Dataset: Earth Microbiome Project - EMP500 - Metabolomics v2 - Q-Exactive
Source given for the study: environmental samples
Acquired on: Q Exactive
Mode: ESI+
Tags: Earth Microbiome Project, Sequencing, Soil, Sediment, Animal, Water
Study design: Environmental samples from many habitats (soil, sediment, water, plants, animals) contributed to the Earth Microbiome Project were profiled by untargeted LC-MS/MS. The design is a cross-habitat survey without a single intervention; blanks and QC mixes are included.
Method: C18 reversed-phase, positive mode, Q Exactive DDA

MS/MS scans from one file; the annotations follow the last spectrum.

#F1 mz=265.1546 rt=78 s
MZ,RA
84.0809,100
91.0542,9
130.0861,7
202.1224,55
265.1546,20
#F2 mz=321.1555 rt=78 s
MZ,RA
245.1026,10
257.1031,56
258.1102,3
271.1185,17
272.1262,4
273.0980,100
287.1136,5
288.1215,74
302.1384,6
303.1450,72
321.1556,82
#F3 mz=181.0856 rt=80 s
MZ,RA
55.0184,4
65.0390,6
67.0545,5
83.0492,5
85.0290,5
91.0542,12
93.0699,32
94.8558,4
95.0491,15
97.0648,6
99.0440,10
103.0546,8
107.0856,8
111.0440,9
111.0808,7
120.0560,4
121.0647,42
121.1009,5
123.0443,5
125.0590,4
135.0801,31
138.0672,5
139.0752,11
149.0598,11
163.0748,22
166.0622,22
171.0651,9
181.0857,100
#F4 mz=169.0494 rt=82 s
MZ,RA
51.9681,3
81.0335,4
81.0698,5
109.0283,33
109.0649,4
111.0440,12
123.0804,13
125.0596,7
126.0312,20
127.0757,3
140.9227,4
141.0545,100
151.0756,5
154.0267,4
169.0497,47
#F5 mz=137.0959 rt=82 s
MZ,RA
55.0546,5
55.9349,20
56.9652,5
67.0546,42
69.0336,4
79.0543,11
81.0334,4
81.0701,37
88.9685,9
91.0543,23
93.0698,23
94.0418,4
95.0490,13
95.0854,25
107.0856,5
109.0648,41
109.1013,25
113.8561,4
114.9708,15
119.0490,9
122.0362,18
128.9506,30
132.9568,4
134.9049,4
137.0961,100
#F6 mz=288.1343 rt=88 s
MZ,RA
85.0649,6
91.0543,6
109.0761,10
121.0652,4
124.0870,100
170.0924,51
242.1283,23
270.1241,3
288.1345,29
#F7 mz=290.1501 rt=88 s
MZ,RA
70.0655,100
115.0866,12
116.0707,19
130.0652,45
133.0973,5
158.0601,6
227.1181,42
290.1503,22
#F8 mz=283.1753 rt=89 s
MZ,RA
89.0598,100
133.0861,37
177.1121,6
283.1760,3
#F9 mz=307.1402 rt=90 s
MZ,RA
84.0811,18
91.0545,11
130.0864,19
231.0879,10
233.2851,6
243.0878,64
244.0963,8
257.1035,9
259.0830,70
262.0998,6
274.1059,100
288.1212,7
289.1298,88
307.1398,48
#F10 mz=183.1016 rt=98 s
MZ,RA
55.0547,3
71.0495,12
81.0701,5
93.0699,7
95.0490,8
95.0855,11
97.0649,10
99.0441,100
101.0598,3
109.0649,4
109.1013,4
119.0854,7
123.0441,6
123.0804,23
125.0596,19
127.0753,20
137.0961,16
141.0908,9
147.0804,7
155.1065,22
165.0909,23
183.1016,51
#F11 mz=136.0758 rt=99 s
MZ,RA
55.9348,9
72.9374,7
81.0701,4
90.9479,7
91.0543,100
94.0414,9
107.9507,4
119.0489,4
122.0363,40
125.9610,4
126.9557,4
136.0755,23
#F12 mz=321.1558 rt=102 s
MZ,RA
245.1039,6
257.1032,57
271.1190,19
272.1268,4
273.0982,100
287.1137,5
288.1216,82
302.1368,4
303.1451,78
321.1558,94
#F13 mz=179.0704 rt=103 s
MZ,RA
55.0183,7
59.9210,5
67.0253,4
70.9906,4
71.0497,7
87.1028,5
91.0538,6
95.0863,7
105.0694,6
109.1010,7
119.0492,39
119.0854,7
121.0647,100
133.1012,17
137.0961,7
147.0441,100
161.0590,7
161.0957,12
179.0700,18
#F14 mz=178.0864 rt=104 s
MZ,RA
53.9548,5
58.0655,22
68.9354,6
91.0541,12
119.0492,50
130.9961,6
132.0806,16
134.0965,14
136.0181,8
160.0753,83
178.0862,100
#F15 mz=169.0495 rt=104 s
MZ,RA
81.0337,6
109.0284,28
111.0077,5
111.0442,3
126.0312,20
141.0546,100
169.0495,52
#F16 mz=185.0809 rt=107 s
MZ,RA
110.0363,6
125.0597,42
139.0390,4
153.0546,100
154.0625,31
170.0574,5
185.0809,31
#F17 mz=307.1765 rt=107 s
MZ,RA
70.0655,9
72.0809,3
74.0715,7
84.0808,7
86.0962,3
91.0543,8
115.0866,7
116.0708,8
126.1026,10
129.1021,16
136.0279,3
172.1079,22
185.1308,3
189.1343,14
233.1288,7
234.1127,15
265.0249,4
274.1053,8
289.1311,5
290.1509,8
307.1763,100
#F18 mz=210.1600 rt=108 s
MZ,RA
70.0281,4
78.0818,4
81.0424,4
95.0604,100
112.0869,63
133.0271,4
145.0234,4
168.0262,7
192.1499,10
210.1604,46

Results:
F1 (265.1546): C14H21N2O3+; most likely C14H20N2O3 as [M+H]+. No structure assigned. Class: Carboxylic acids and derivatives.
Annotated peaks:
- 84.0809 = C5H10N+
- 91.0542 = C7H7+
- 130.0861 = C6H12NO2+
- 202.1224 = C13H16NO+ loss of CH5NO2
- 265.1546 = precursor
Candidates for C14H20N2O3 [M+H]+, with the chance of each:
- 2-amino-6-[(2-phenylacetyl)amino]hexanoic acid, NC(CCCCNC(=O)Cc1ccccc1)C(=O)O (in silico), p=21%
- other, p=79%
F2 (321.1555): C15H21N4O4+; most likely C15H20N4O4 as [M+H]+. No structure assigned.
Annotated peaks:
- 245.1026 = C12H13N4O2+ loss of C3H8O2
- 257.1031 = C13H13N4O2+ loss of C2H8O2
- 271.1185 = C14H15N4O2+ loss of CH6O2
- 273.0980 = C13H13N4O3+ loss of C2H8O
- 287.1136 = C14H15N4O3+ loss of CH6O
- 288.1215 = C14H16N4O3+•
- 303.1450 = C15H19N4O3+ loss of H2O
- 321.1556 = precursor
F3 (181.0856): Composition C10H13O3+; not identified further.
Annotated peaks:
- 55.0184 = C3H3O+
- 65.0390 = C5H5+
- 67.0545 = C5H7+
- 83.0492 = C5H7O+ loss of C5H6O2
- 85.0290 = C4H5O2+ loss of C6H8O
- 91.0542 = C7H7+ loss of C3H6O3
- 93.0699 = C7H9+ loss of C3H4O3
- 95.0491 = C6H7O+ loss of C4H6O2
- 97.0648 = C6H9O+ loss of C4H4O2
- 99.0440 = C5H7O2+ loss of C5H6O
- 103.0546 = C8H7+ loss of C2H6O3
- 107.0856 = C8H11+ loss of C2H2O3
- 111.0440 = C6H7O2+ loss of C4H6O
- 111.0808 = C7H11O+ loss of C3H2O2
- 120.0560 = C8H8O+•
- 121.0647 = C8H9O+ loss of C2H4O2
- 123.0443 = C7H7O2+ loss of C3H6O
- 125.0590 = C7H9O2+ loss of C3H4O
- 135.0801 = C9H11O+ loss of CH2O2
- 138.0672 = C8H10O2+•
- 139.0752 = C8H11O2+ loss of C2H2O
- 149.0598 = C9H9O2+ loss of CH4O
- 163.0748 = C10H11O2+ loss of H2O
- 166.0622 = C9H10O3+•
- 181.0857 = precursor
F4 (169.0494): C8H9O4+; most likely C8H8O4 as [M+H]+. No structure assigned. (p = 0.82).
Annotated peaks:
- 81.0698 = C6H9+ loss of C2O4
- 109.0283 = C6H5O2+ loss of C2H4O2
- 111.0440 = C6H7O2+ loss of C2H2O2
- 125.0596 = C7H9O2+ loss of CO2
- 126.0312 = C6H6O3+•
- 141.0545 = C7H9O3+ loss of CO
- 169.0497 = precursor
Candidates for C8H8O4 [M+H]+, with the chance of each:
- 2,6-Dimethoxyquinone, COC1=CC(=O)C=C(OC)C1=O, p=30%
- 2,5-Dimethoxy-1,4-benzoquinone, COC1=CC(=O)C(OC)=CC1=O, p=17%
- 4,5-dimethoxycyclohexa-3,5-diene-1,2-dione, COC1=CC(=O)C(=O)C=C1OC, p=9%
- 3,5-dimethoxycyclohexa-3,5-diene-1,2-dione, COC1=CC(=O)C(=O)C(OC)=C1, p=5%
- other, p=39%
F5 (137.0959): Composition C9H13O+; not identified further.
Annotated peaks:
- 55.0546 = C4H7+ loss of C5H6O
- 67.0546 = C5H7+ loss of C4H6O
- 69.0336 = C4H5O+ loss of C5H8
- 79.0543 = C6H7+ loss of C3H6O
- 81.0334 = C5H5O+ loss of C4H8
- 81.0701 = C6H9+ loss of C3H4O
- 91.0543 = C7H7+ loss of C2H6O
- 93.0698 = C7H9+ loss of C2H4O
- 95.0490 = C6H7O+ loss of C3H6
- 95.0854 = C7H11+ loss of C2H2O
- 107.0856 = C8H11+ loss of CH2O
- 109.0648 = C7H9O+ loss of C2H4
- 109.1013 = C8H13+ loss of CO
- 137.0961 = precursor
F6 (288.1343): Composition C15H18N3O3+; not identified further. Class: Carboxylic acids and derivatives. (p = 0.99).
Annotated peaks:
- 85.0649 = C5H9O+
- 91.0543 = C7H7+
- 109.0761 = C6H9N2+
- 121.0652 = C8H9O+
- 124.0870 = C6H10N3+
- 170.0924 = C7H12N3O2+
- 242.1283 = C14H16N3O+ loss of CH2O2
- 288.1345 = precursor
F7 (290.1501): C15H20N3O3+; most likely C15H19N3O3 as [M+H]+. No structure assigned. Class: Carboxylic acids and derivatives. (p = 0.98).
Annotated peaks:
- 70.0655 = C4H8N+
- 115.0866 = C5H11N2O+
- 116.0707 = C5H10NO2+
- 130.0652 = C9H8N+
- 133.0973 = C5H13N2O2+
- 158.0601 = C10H8NO+
- 227.1181 = C14H15N2O+ loss of CH5NO2
- 290.1503 = precursor
Candidates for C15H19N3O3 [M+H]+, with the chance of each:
- 2-amino-5-[[2-(1H-indol-3-yl)acetyl]amino]pentanoic acid, NC(CCCNC(=O)Cc1c[nH]c2ccccc12)C(=O)O (in silico), p=20%
- other, p=80%
F8 (283.1753): Level 2: Hexaethylene glycol | C12H26O7 | [M+H]+ | O(CCOCCO)CCOCCOCCOCCO. Class: Organic oxygen compounds / Organooxygen compounds.
Annotated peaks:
- 89.0598 = C4H9O2+
- 133.0861 = C6H13O3+
- 177.1121 = C8H17O4+
- 283.1760 = precursor
F9 (307.1402): C14H19N4O4+; most likely C14H18N4O4 as [M+H]+. No structure assigned. Class: Phenol ethers. (p = 0.97).
Annotated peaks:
- 84.0811 = C5H10N+
- 91.0545 = C7H7+
- 130.0864 = C6H12NO2+
- 231.0879 = C11H11N4O2+ loss of C3H8O2
- 243.0878 = C12H11N4O2+ loss of C2H8O2
- 257.1035 = C13H13N4O2+ loss of CH6O2
- 259.0830 = C12H11N4O3+ loss of C2H8O
- 274.1059 = C13H14N4O3+•
- 289.1298 = C14H17N4O3+ loss of H2O
- 307.1398 = precursor
Candidates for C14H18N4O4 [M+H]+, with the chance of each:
- Trimethoprim impurity c, COc1cc(C(O)c2cnc(N)nc2N)cc(OC)c1OC, p=36%
- COc1cc(Cc2cnc(=N)n(O)c2N)cc(OC)c1OC, p=4%
- other, p=60%
F10 (183.1016): Composition C10H15O3+; not identified further.
Annotated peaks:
- 71.0495 = C4H7O+
- 81.0701 = C6H9+
- 93.0699 = C7H9+ loss of C3H6O3
- 95.0490 = C6H7O+ loss of C4H8O2
- 95.0855 = C7H11+ loss of C3H4O3
- 97.0649 = C6H9O+ loss of C4H6O2
- 99.0441 = C5H7O2+ loss of C5H8O
- 119.0854 = C9H11+ loss of CH2O2 + H2O
- 123.0441 = C7H7O2+ loss of C3H8O
- 123.0804 = C8H11O+ loss of C2H4O2
- 125.0596 = C7H9O2+ loss of C3H6O
- 127.0753 = C7H11O2+ loss of C3H4O
- 137.0961 = C9H13O+ loss of CH2O2
- 141.0908 = C8H13O2+ loss of C2H2O
- 147.0804 = C10H11O+ loss of 2 H2O
- 155.1065 = C9H15O2+ loss of CO
- 165.0909 = C10H13O2+ loss of H2O
- 183.1016 = precursor
F11 (136.0758): Composition C8H10NO+; not identified further.
Annotated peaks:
- 91.0543 = C7H7+ loss of CH3NO
- 119.0489 = C8H7O+ loss of NH3
- 136.0755 = precursor
F12 (321.1558): C15H21N4O4+; most likely C15H20N4O4 as [M+H]+. No structure assigned.
Annotated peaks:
- 245.1039 = C12H13N4O2+ loss of C3H8O2
- 257.1032 = C13H13N4O2+ loss of C2H8O2
- 271.1190 = C14H15N4O2+ loss of CH6O2
- 273.0982 = C13H13N4O3+ loss of C2H8O
- 287.1137 = C14H15N4O3+ loss of CH6O
- 288.1216 = C14H16N4O3+•
- 303.1451 = C15H19N4O3+ loss of H2O
- 321.1558 = precursor
F13 (179.0704): Composition C10H11O3+; not identified further.
Annotated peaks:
- 55.0183 = C3H3O+
- 71.0497 = C4H7O+
- 91.0538 = C7H7+ loss of C3H4O3
- 95.0863 = C7H11+ loss of C3O3
- 105.0694 = C8H9+ loss of C2H2O3
- 119.0492 = C8H7O+ loss of C2H4O2
- 121.0647 = C8H9O+ loss of C2H2O2
- 147.0441 = C9H7O2+ loss of CH4O
- 161.0590 = C10H9O2+ loss of H2O
- 179.0700 = precursor
Candidates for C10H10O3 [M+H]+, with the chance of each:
- Methyl 4-hydroxycinnamate, COC(=O)C=Cc1ccc(O)cc1, p=36%
- Coniferyl aldehyde, COc1cc(C=CC=O)ccc1O, p=7%
- other, p=57%
F14 (178.0864): Composition C10H12NO2+; not identified further. (p = 0.99).
Annotated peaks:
- 58.0655 = C3H8N+
- 91.0541 = C7H7+ loss of C3H5NO2
- 119.0492 = C8H7O+ loss of C2H5NO
- 132.0806 = C9H10N+ loss of CH2O2
- 134.0965 = C9H12N+ loss of CO2
- 160.0753 = C10H10NO+ loss of H2O
- 178.0862 = precursor
F15 (169.0495): Composition C8H9O4+; not identified further.
Annotated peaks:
- 81.0337 = C5H5O+ loss of C3H4O3
- 109.0284 = C6H5O2+ loss of C2H4O2
- 111.0077 = C5H3O3+ loss of C3H6O
- 126.0312 = C6H6O3+•
- 141.0546 = C7H9O3+ loss of CO
- 169.0495 = precursor
F16 (185.0809): Level 2: 3,4,5-Trimethoxyphenol | C9H12O4 | [M+H]+ | COc1cc(O)cc(OC)c1OC. Belongs to Benzenoids > Phenols.
Annotated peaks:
- 125.0597 = C7H9O2+ loss of C2H4O2
- 139.0390 = C7H7O3+ loss of C2H6O
- 153.0546 = C8H9O3+ loss of CH4O
- 154.0625 = C8H10O3+•
- 185.0809 = precursor
F17 (307.1765): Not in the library, but it fragments like a known compound (NC(=NCCCC(N)C(=O)O)NC(=O)Cc1ccccc1) offset by +14.0157 = +CH2. Likely C15H22N4O3, observed as [M+H]+. Treat the relationship as a lead only.
Annotated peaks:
- 70.0655 = C4H8N+
- 72.0809 = C4H10N+
- 84.0808 = C5H10N+
- 86.0962 = C5H12N+
- 91.0543 = C7H7+
- 115.0866 = C5H11N2O+
- 116.0708 = C5H10NO2+
- 126.1026 = C6H12N3+
- 129.1021 = C6H13N2O+
- 172.1079 = C7H14N3O2+
- 189.1343 = C7H17N4O2+
- 233.1288 = C13H17N2O2+ loss of C2H6N2O
- 234.1127 = C13H16NO3+ loss of C2H7N3
- 307.1763 = precursor
F18 (210.1600): C11H20N3O+; most likely C11H19N3O as [M+H]+. No structure assigned. Class: Fatty Acyls.
Annotated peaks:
- 95.0604 = C5H7N2+
- 112.0869 = C5H10N3+ loss of C6H10O
- 192.1499 = C11H18N3+ loss of H2O
- 210.1604 = precursor
